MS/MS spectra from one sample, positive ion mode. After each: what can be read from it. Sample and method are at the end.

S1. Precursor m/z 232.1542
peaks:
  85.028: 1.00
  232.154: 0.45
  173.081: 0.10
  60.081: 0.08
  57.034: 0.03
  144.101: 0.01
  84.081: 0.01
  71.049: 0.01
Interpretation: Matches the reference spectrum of CAR 4:0: C11H22NO4, ion [M]+. Belongs to acylcarnitine. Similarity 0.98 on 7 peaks. It comes off at 341 s. CE 57.
Annotated peaks: m/z 232.154 precursor; m/z 173.081 C8H13O4+ loss of C3H9N; m/z 144.101 C7H14NO2+ loss of C4H8O2; m/z 85.028 C4H5O2+; m/z 84.081 C5H10N+; m/z 71.049 C4H7O+; m/z 60.081 C3H10N+; m/z 57.034 C3H5O+

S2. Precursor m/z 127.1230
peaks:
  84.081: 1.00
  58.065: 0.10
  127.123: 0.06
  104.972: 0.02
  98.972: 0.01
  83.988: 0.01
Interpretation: Composition C7H15N2+; not identified further. It comes off at 346 s. CE 57.
Annotated peaks: m/z 127.123 precursor; m/z 84.081 C5H10N+ loss of C2H5N; m/z 58.065 C3H8N+ loss of C4H7N

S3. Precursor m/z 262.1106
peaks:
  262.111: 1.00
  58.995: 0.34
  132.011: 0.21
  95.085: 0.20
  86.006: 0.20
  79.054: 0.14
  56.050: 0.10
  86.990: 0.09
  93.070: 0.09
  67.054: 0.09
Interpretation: Ion C11H20NO4S+, likely [M+H]+ of C11H19NO4S; structure open. Likely class: Carboxylic acids and derivatives. It comes off at 347 s. CE 57.
Annotated peaks: m/z 262.111 precursor; m/z 132.011 C4H6NO2S+; m/z 95.085 C7H11+; m/z 93.070 C7H9+; m/z 86.990 C3H3OS+; m/z 86.006 C3H4NS+; m/z 79.054 C6H7+; m/z 67.054 C5H7+; m/z 58.995 C2H3S+; m/z 56.050 C3H6N+

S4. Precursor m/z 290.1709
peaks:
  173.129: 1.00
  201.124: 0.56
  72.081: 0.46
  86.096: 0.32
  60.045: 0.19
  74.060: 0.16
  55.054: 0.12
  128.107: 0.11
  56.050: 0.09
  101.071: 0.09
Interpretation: Ion C12H24N3O5+, likely [M+H]+ of C12H23N3O5; structure open. It comes off at 347 s. CE 57.
Structure candidates for C12H23N3O5 [M+H]+, most likely first: Ser-Ile-Ala, CCC(C)C(NC(=O)C(N)CO)C(=O)NC(C)C(=O)O 0.07; Leu-Ser-Ala, CC(C)CC(N)C(=O)NC(CO)C(=O)NC(C)C(=O)O 0.05; Ser-Leu-Ala, CC(C)CC(NC(=O)C(N)CO)C(=O)NC(C)C(=O)O 0.05; something else 0.83
Annotated peaks: m/z 201.124 C9H17N2O3+ loss of C3H7NO2; m/z 173.129 C8H17N2O2+; m/z 128.107 C7H14NO+; m/z 101.071 C4H9N2O+; m/z 86.096 C5H12N+; m/z 74.060 C3H8NO+; m/z 72.081 C4H10N+; m/z 60.045 C2H6NO+; m/z 56.050 C3H6N+; m/z 55.054 C4H7+

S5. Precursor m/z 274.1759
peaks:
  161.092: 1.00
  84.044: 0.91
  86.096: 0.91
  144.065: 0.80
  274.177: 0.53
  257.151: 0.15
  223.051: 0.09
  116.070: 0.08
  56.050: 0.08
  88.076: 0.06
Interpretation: Ion C12H24N3O4+, likely [M+H]+ of C12H23N3O4; structure open. Likely class: Carboxylic acids and derivatives. It comes off at 349 s. CE 57.
Structure candidates for C12H23N3O4 [M+H]+, most likely first: COC(=O)C(CCC(N)=O)NC(=O)C(N)CC(C)C (in silico) 0.13; CCC(C)C(N)C(=O)NC(CCC(N)=O)C(=O)OC (in silico) 0.05; something else 0.82
Annotated peaks: m/z 274.177 precursor; m/z 161.092 C6H13N2O3+; m/z 144.065 C6H10NO3+; m/z 116.070 C5H10NO2+; m/z 88.076 C4H10NO+; m/z 86.096 C5H12N+; m/z 84.044 C4H6NO+; m/z 56.050 C3H6N+

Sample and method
Organism or sample type: Homo sapiens; Rickettsia parkeri
Instrument: Thermo Q Exactive HF hybrid Orbitrap
Study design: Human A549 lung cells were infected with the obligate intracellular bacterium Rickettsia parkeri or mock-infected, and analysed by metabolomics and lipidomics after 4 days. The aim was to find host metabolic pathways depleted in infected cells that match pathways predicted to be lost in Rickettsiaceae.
Strain: A549
Treatment: Rickettsia parkeri infection
Time: 4 days
Material: A549 cells
Sample metadata: genotype: Rickettsia parkeri & human
Project: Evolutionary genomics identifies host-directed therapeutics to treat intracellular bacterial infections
